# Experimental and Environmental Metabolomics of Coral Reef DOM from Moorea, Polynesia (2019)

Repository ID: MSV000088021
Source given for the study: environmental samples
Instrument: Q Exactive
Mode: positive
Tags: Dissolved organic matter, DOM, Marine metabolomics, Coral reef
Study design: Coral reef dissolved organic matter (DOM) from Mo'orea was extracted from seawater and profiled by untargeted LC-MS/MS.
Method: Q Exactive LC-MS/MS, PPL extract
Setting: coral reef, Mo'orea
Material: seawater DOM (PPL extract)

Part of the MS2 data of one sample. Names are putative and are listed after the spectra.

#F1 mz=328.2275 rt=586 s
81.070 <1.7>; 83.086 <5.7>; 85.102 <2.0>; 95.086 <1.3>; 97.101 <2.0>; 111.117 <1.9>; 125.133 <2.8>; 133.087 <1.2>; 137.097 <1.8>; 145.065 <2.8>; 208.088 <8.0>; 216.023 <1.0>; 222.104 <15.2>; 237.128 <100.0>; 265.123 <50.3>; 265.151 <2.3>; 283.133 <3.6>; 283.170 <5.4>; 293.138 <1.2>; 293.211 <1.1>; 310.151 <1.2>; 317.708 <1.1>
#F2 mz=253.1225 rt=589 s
91.054 <2.6>; 105.034 <5.6> "C7H5O+"; 119.086 <2.1>; 147.044 <15.8> "C9H7O2+"; 147.080 <2.5>; 175.075 <83.3> "C11H11O2+ (loss of C6H6)"; 178.078 <2.8>; 184.888 <1.4>; 192.094 <1.1>; 193.101 <2.4>; 207.081 <12.2> "C15H11O+ (loss of C2H6O)"; 207.116 <1.1>; 210.105 <1.3>; 211.112 <2.2>; 219.081 <1.4>; 220.088 <4.6>; 225.127 <8.0> "C16H17O+ (loss of CO)"; 235.112 <100.0> "C17H15O+ (loss of H2O)"; 238.099 <2.8>; 253.122 <68.2> "precursor"
#F3 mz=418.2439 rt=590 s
83.049 <4.6> "C5H7O+"; 101.060 <19.8> "C5H9O2+"; 111.044 <45.9> "C6H7O2+"; 129.055 <53.4> "C6H9O3+"; 147.065 <29.3> "C6H11O4+"; 183.102 <26.0> "C10H15O3+"; 201.112 <100.0> "C10H17O4+"; 255.159 <6.0> "C14H23O4+"; 311.149 <3.3>; 329.160 <11.2>; 347.170 <1.6>; 383.207 <1.9>; 401.217 <27.8> "C20H33O8+ (loss of NH3)"
#F4 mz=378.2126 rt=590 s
81.071 <1.5>; 83.049 <9.1> "C5H7O+"; 83.086 <1.7>; 93.076 <1.5>; 97.065 <4.6> "C6H9O+"; 101.060 <10.5> "C5H9O2+"; 111.044 <63.7> "C6H7O2+"; 111.080 <10.6> "C7H11O+"; 115.075 <23.7> "C6H11O2+"; 129.055 <41.7> "C6H9O3+"; 143.070 <69.2> "C7H11O3+"; 147.065 <13.5> "C6H11O4+"; 161.081 <71.1> "C7H13O4+"; 163.076 <3.8>; 176.988 <1.4>; 183.102 <16.4> "C10H15O3+"; 185.081 <2.0>; 201.112 <33.2> "C10H17O4+"; 215.128 <100.0> "C11H19O4+"; 233.139 <3.9>; 301.145 <2.0>; 326.874 <1.5>; 328.840 <1.6>; 343.177 <1.7>; 361.045 <6.6>; 361.186 <6.4> "C17H29O8+ (loss of NH3)"
#F5 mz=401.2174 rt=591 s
83.049 <9.8> "C5H7O+"; 101.060 <34.3> "C5H9O2+"; 111.044 <70.2> "C6H7O2+"; 129.055 <71.0> "C6H9O3+"; 147.065 <38.6> "C6H11O4+"; 165.091 <1.1>; 171.014 <1.1>; 183.102 <30.5> "C10H15O3+"; 201.112 <100.0> "C10H17O4+"; 255.159 <6.7> "C14H23O4+"; 311.150 <1.5>; 329.160 <3.4>; 401.217 <4.8> "precursor"
#F6 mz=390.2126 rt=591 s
79.964 <1.1>; 83.049 <5.2> "C5H7O+"; 101.060 <7.2> "C5H9O2+"; 105.034 <1.2>; 111.044 <17.6> "C6H7O2+"; 127.076 <2.3>; 129.055 <10.8> "C6H9O3+"; 147.066 <3.5>; 155.070 <39.4> "C8H11O3+"; 155.107 <1.1>; 173.081 <100.0> "C8H13O4+"; 183.102 <4.2> "C10H15O3+"; 225.958 <1.0>; 227.128 <7.7> "C12H19O4+"; 245.138 <5.8> "C12H21O5+"; 253.123 <1.6>; 285.144 <1.1>; 323.074 <1.1>; 373.186 <88.1> "C18H29O8+ (loss of NH3)"
#F7 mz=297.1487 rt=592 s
80.948 <13.0>; 81.070 <9.5> "C6H9+"; 83.049 <6.1> "C5H7O+"; 95.086 <8.0> "C7H11+"; 105.034 <36.5> "C7H5O+"; 107.086 <7.2> "C8H11+"; 109.101 <6.2> "C8H13+"; 121.102 <5.6> "C9H13+"; 131.086 <4.9> "C10H11+"; 133.101 <5.6> "C10H13+"; 135.118 <5.7> "C10H15+"; 147.117 <8.0> "C11H15+"; 175.076 <14.9> "C11H11O2+"; 191.107 <5.3> "C12H15O2+"; 199.075 <8.5> "C13H11O2+ (loss of C6H10O)"; 209.061 <15.5> "C14H9O2+ (loss of C5H12O)"; 223.076 <39.9> "C15H11O2+ (loss of C4H10O)"; 233.155 <5.2>; 237.091 <100.0> "C16H13O2+ (loss of C3H8O)"; 237.114 <6.1>; 237.129 <5.3> "C17H17O+ (loss of C2H4O2)"; 241.086 <80.7> "C15H13O3+ (loss of C4H8)"; 256.264 <18.8>; 261.185 <8.1>; 279.137 <15.0> "C19H19O2+ (loss of H2O)"; 279.196 <7.0>; 279.232 <8.2>; 297.147 <79.7> "precursor"
#F8 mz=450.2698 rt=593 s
83.049 <8.4> "C5H7O+"; 97.065 <5.2> "C6H9O+"; 101.060 <18.4> "C5H9O2+"; 111.044 <72.3> "C6H7O2+"; 115.075 <18.6> "C6H11O2+"; 128.165 <2.1>; 129.055 <43.8> "C6H9O3+"; 143.070 <65.2> "C7H11O3+"; 147.065 <19.4> "C6H11O4+"; 155.070 <10.1> "C8H11O3+"; 161.081 <64.6> "C7H13O4+"; 183.102 <19.2> "C10H15O3+"; 201.112 <41.9> "C10H17O4+"; 215.128 <100.0> "C11H19O4+"; 233.139 <4.3> "C11H21O5+"; 241.180 <7.8> "C14H25O3+"; 329.159 <2.6>; 347.168 <2.2>; 355.348 <2.4>; 361.187 <11.8> "C17H29O8+ (loss of C4H11NO)"; 390.069 <2.2>; 433.207 <8.4>
#F9 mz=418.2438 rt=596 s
83.049 <4.9> "C5H7O+"; 101.060 <20.8> "C5H9O2+"; 111.044 <48.0> "C6H7O2+"; 129.055 <55.5> "C6H9O3+"; 147.065 <30.0> "C6H11O4+"; 183.102 <26.0> "C10H15O3+"; 201.112 <100.0> "C10H17O4+"; 255.159 <5.9> "C14H23O4+"; 311.149 <3.2>; 329.160 <11.6>; 347.170 <1.5>; 383.207 <2.0>; 401.217 <28.8> "C20H33O8+ (loss of NH3)"
#F10 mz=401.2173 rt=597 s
83.049 <9.8> "C5H7O+"; 101.060 <35.1> "C5H9O2+"; 111.044 <70.7> "C6H7O2+"; 129.055 <73.1> "C6H9O3+"; 147.065 <38.9> "C6H11O4+"; 183.102 <31.6> "C10H15O3+"; 201.112 <100.0> "C10H17O4+"; 255.159 <6.6> "C14H23O4+"; 311.150 <2.3>; 329.159 <3.4>; 401.218 <4.5> "precursor"
#F11 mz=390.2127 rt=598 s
81.070 <1.1>; 83.049 <3.2>; 101.060 <6.2> "C5H9O2+"; 105.034 <1.7>; 111.044 <16.6> "C6H7O2+"; 112.114 <1.1>; 127.076 <1.1>; 129.055 <9.8> "C6H9O3+"; 133.065 <1.2>; 147.065 <4.2> "C6H11O4+"; 155.070 <38.2> "C8H11O3+"; 173.081 <100.0> "C8H13O4+"; 183.102 <3.3>; 201.113 <1.5>; 227.127 <6.4> "C12H19O4+"; 229.107 <1.2>; 245.139 <2.9>; 253.121 <1.3>; 349.137 <1.5>; 373.186 <87.8> "C18H29O8+ (loss of NH3)"
#F12 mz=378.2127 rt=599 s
81.070 <3.6>; 83.049 <8.2> "C5H7O+"; 95.086 <3.8>; 97.065 <7.7> "C6H9O+"; 101.060 <12.5> "C5H9O2+"; 105.034 <1.7>; 105.070 <1.6>; 105.088 <1.4>; 111.044 <66.8> "C6H7O2+"; 115.075 <24.1> "C6H11O2+"; 129.018 <2.3>; 129.055 <37.5> "C6H9O3+"; 143.070 <67.6> "C7H11O3+"; 147.065 <10.7> "C6H11O4+"; 161.081 <71.1> "C7H13O4+"; 161.133 <3.5>; 179.144 <3.7>; 183.102 <20.0> "C10H15O3+"; 197.153 <2.6>; 201.112 <35.7> "C10H17O4+"; 202.049 <1.7>; 214.180 <13.0> "C12H24NO2+"; 215.128 <100.0> "C11H19O4+"; 301.142 <1.9>; 329.161 <1.8>; 361.045 <5.5>; 361.187 <4.4> "C17H29O8+ (loss of NH3)"
#F13 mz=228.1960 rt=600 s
79.054 <5.0> "C6H7+"; 81.070 <40.1> "C6H9+"; 83.086 <35.4> "C6H11+"; 85.065 <5.0> "C5H9O+"; 91.054 <5.1> "C7H7+"; 93.070 <13.1> "C7H9+"; 95.086 <100.0> "C7H11+"; 97.065 <8.9> "C6H9O+"; 97.101 <27.2> "C7H13+"; 105.070 <7.0> "C8H9+"; 107.086 <7.8> "C8H11+"; 109.101 <65.2> "C8H13+"; 111.081 <11.0> "C7H11O+"; 111.117 <4.8> "C8H15+"; 119.086 <21.1> "C9H11+"; 121.101 <6.7> "C9H13+"; 123.081 <5.7> "C8H11O+"; 123.117 <7.4> "C9H15+"; 133.101 <23.0> "C10H13+ (loss of C3H13NO2)"; 135.117 <8.3> "C10H15+ (loss of C3H11NO2)"; 137.096 <9.2>; 147.117 <13.8> "C11H15+ (loss of C2H11NO2)"; 149.133 <8.1> "C11H17+ (loss of C2H9NO2)"; 151.148 <12.6> "C11H19+ (loss of C2H7NO2)"; 175.148 <75.7> "C13H19+ (loss of 2 H2O + NH3)"; 193.159 <31.4> "C13H21O+ (loss of H2O + NH3)"; 211.169 <10.1> "C13H23O2+ (loss of NH3)"; 228.196 <15.1> "precursor"
#F14 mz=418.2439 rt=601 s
83.049 <4.5> "C5H7O+"; 101.060 <19.7> "C5H9O2+"; 111.044 <46.1> "C6H7O2+"; 129.055 <52.3> "C6H9O3+"; 147.065 <28.0> "C6H11O4+"; 183.102 <25.6> "C10H15O3+"; 201.112 <100.0> "C10H17O4+"; 255.159 <5.8> "C14H23O4+"; 273.170 <1.0>; 311.149 <3.3>; 329.160 <11.0>; 347.170 <1.4>; 383.207 <2.0>; 401.217 <29.1> "C20H33O8+ (loss of NH3)"
#F15 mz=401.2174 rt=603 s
83.049 <9.7> "C5H7O+"; 101.060 <37.1> "C5H9O2+"; 111.044 <71.6> "C6H7O2+"; 129.055 <72.1> "C6H9O3+"; 147.065 <39.2> "C6H11O4+"; 165.091 <1.1>; 183.102 <32.0> "C10H15O3+"; 201.112 <100.0> "C10H17O4+"; 255.159 <6.3> "C14H23O4+"; 311.148 <2.3>; 329.160 <3.8>; 401.218 <4.5> "precursor"
#F16 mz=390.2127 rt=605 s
83.049 <5.2> "C5H7O+"; 101.060 <7.0> "C5H9O2+"; 111.044 <22.0> "C6H7O2+"; 121.075 <1.2>; 129.054 <12.5> "C6H9O3+"; 133.065 <1.7>; 147.065 <4.6> "C6H11O4+"; 155.070 <42.6> "C8H11O3+"; 173.081 <100.0> "C8H13O4+"; 183.102 <3.5>; 201.112 <3.3>; 227.129 <6.8> "C12H19O4+"; 237.091 <1.3>; 245.139 <4.5> "C12H21O5+"; 308.221 <6.6>; 373.186 <92.7> "C18H29O8+ (loss of NH3)"
#F17 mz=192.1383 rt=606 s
91.054 <1.8>; 100.076 <5.4> "C5H10NO+ (loss of C7H8)"; 109.065 <2.4>; 119.049 <100.0> "C8H7O+ (loss of C4H11N)"; 128.019 <4.6>; 192.138 <82.6> "precursor"
#F18 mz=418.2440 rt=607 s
83.049 <4.6> "C5H7O+"; 101.060 <20.5> "C5H9O2+"; 111.044 <45.8> "C6H7O2+"; 129.055 <52.5> "C6H9O3+"; 147.065 <28.9> "C6H11O4+"; 183.102 <25.4> "C10H15O3+"; 201.112 <100.0> "C10H17O4+"; 255.159 <5.9> "C14H23O4+"; 311.149 <3.6>; 329.159 <11.3>; 347.170 <1.4>; 383.206 <1.9>; 401.217 <27.6> "C20H33O8+ (loss of NH3)"
#F19 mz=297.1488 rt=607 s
80.948 <2.1>; 81.070 <2.4>; 90.977 <1.7>; 95.086 <3.6>; 107.085 <2.0>; 109.065 <1.6>; 109.101 <2.7>; 121.101 <2.3>; 133.101 <1.6>; 147.116 <1.8>; 149.133 <1.4>; 181.065 <2.8>; 194.074 <1.4>; 195.138 <1.6>; 207.081 <1.7>; 209.060 <5.4> "C14H9O2+ (loss of C5H12O)"; 209.132 <1.4>; 222.104 <52.5> "C16H14O+•"; 223.112 <4.2> "C16H15O+ (loss of C3H6O2)"; 237.091 <30.1> "C16H13O2+ (loss of C3H8O)"; 237.127 <11.4> "C17H17O+ (loss of C2H4O2)"; 251.143 <100.0> "C18H19O+ (loss of CH2O2)"; 256.264 <3.1>; 256.298 <2.0>; 265.123 <10.4> "C18H17O2+ (loss of CH4O)"; 279.138 <58.0> "C19H19O2+ (loss of H2O)"; 279.230 <1.6>; 297.149 <14.6> "precursor"
#F20 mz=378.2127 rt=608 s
83.049 <7.4> "C5H7O+"; 97.065 <3.9>; 101.060 <10.4> "C5H9O2+"; 105.034 <3.0>; 111.044 <61.9> "C6H7O2+"; 115.075 <20.4> "C6H11O2+"; 129.018 <1.8>; 129.055 <35.2> "C6H9O3+"; 137.096 <8.4> "C9H13O+"; 143.070 <66.4> "C7H11O3+"; 147.065 <11.9> "C6H11O4+"; 151.096 <2.3>; 161.081 <61.4> "C7H13O4+"; 183.102 <18.2> "C10H15O3+"; 184.889 <2.9>; 195.788 <1.6>; 201.112 <31.4> "C10H17O4+"; 215.128 <100.0> "C11H19O4+"; 222.975 <6.6>; 233.139 <4.0>; 315.155 <1.6>; 325.165 <1.9>; 333.033 <2.0>; 343.172 <1.6>; 361.083 <7.3>; 361.183 <4.8>
#F21 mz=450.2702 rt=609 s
76.944 <2.3>; 83.049 <9.1> "C5H7O+"; 97.065 <5.7> "C6H9O+"; 101.060 <17.9> "C5H9O2+"; 105.034 <2.6>; 107.086 <1.9>; 109.101 <2.3>; 111.044 <72.0> "C6H7O2+"; 115.075 <20.9> "C6H11O2+"; 129.055 <55.6> "C6H9O3+"; 143.070 <62.8> "C7H11O3+"; 147.065 <19.8> "C6H11O4+"; 150.076 <2.1>; 155.070 <9.3> "C8H11O3+"; 161.081 <68.3> "C7H13O4+"; 164.172 <1.9>; 182.944 <2.0>; 183.102 <16.6> "C10H15O3+"; 201.112 <41.2> "C10H17O4+"; 215.128 <100.0> "C11H19O4+"; 233.139 <5.6> "C11H21O5+"; 325.164 <4.3>; 329.161 <3.1>; 361.188 <11.3>; 385.930 <2.2>; 409.042 <3.3>; 433.208 <7.4>
#F22 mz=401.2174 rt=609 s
83.049 <9.6> "C5H7O+"; 101.060 <35.8> "C5H9O2+"; 111.044 <70.1> "C6H7O2+"; 129.055 <69.4> "C6H9O3+"; 147.065 <38.7> "C6H11O4+"; 165.091 <1.1>; 183.102 <32.9> "C10H15O3+"; 201.112 <100.0> "C10H17O4+"; 255.159 <5.7> "C14H23O4+"; 284.267 <1.9>; 311.150 <2.0>; 329.160 <3.6>; 383.207 <1.1>; 401.218 <4.5> "precursor"

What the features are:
F1 (328.2275): Unassigned.
F2 (253.1225): Likely formula C17H16O2 ([M+H]+, ion C17H17O2+). Estimated probability 0.98.
F3 (418.2439): Formula C20H32O8, ion [M+NH4]+. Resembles (AA-BD)2 cylic (O=C1CCCCC(=O)OCCCCOC(=O)CCCCC(=O)OCCCCO1) but not peak for peak; possibly an isomer.
F4 (378.2126): Likely formula C17H28O8 ([M+NH4]+, ion C17H32NO8+). Likely class: Carboxylic acids and derivatives.
Ranked candidates for C17H28O8 [M+NH4]+: 0.07 COC(=O)CCCCC(=O)OCCCCOC(=O)CCCCC(=O)O (in silico); 0.04 O=C(O)CCCCCC(=O)OCCCCOC(=O)CCCCC(=O)O (in silico); 0.89 something else
F5 (401.2174): The ion is C20H33O8+. Likely class: Carboxylic acids and derivatives.
F6 (390.2126): Likely formula C18H28O8 ([M+NH4]+, ion C18H32NO8+). Likely class: Carboxylic acids and derivatives.
Ranked candidates for C18H28O8 [M+NH4]+: 0.11 O=C1CCCCC(=O)OCCOC(=O)CCCCC(=O)OCCCCO1 (in silico); 0.89 something else
F7 (297.1487): The ion is C19H21O3+.
F8 (450.2698): Likely formula C21H36O9 ([M+NH4]+, ion C21H40NO9+).
F9 (418.2438): Level 3: C20H32O8 | [M+NH4]+ | (AA-BD)2 cylic or isomer | O=C1CCCCC(=O)OCCCCOC(=O)CCCCC(=O)OCCCCO1
F10 (401.2173): The ion is C20H33O8+. Estimated probability 1.00.
F11 (390.2127): Likely formula C18H28O8 ([M+NH4]+, ion C18H32NO8+).
Ranked candidates for C18H28O8 [M+NH4]+: 0.11 O=C1CCCCC(=O)OCCOC(=O)CCCCC(=O)OCCCCO1 (in silico); 0.89 something else
F12 (378.2127): Likely formula C17H28O8 ([M+NH4]+, ion C17H32NO8+). Likely class: Carboxylic acids and derivatives.
Ranked candidates for C17H28O8 [M+NH4]+: 0.07 COC(=O)CCCCC(=O)OCCCCOC(=O)CCCCC(=O)O (in silico); 0.04 O=C(O)CCCCCC(=O)OCCCCOC(=O)CCCCC(=O)O (in silico); 0.89 something else
F13 (228.1960): The ion is C13H26NO2+. Likely class: Fatty Acyls. Estimated probability 1.00.
F14 (418.2439): Tentative: (AA-BD)2 cylic (C20H32O8, [M+NH4]+), O=C1CCCCC(=O)OCCCCOC(=O)CCCCC(=O)OCCCCO1, or a close isomer.
F15 (401.2174): The ion is C20H33O8+. Likely class: Carboxylic acids and derivatives.
F16 (390.2127): Likely formula C18H28O8 ([M+NH4]+, ion C18H32NO8+). Likely class: Carboxylic acids and derivatives.
Ranked candidates for C18H28O8 [M+NH4]+: 0.11 O=C1CCCCC(=O)OCCOC(=O)CCCCC(=O)OCCCCO1 (in silico); 0.89 something else
F17 (192.1383): The ion is C12H18NO+. Likely class: Benzene and substituted derivatives. Estimated probability 1.00.
F18 (418.2440): Tentative: (AA-BD)2 cylic (C20H32O8, [M+NH4]+), O=C1CCCCC(=O)OCCCCOC(=O)CCCCC(=O)OCCCCO1, or a close isomer.
F19 (297.1488): The ion is C19H21O3+. Estimated probability 1.00.
F20 (378.2127): Likely formula C17H28O8 ([M+NH4]+, ion C17H32NO8+). Likely class: Carboxylic acids and derivatives. Estimated probability 1.00.
Ranked candidates for C17H28O8 [M+NH4]+: 0.07 COC(=O)CCCCC(=O)OCCCCOC(=O)CCCCC(=O)O (in silico); 0.04 O=C(O)CCCCCC(=O)OCCCCOC(=O)CCCCC(=O)O (in silico); 0.89 something else
F21 (450.2702): Likely formula C21H36O9 ([M+NH4]+, ion C21H40NO9+).
F22 (401.2174): The ion is C20H33O8+. Likely class: Carboxylic acids and derivatives.
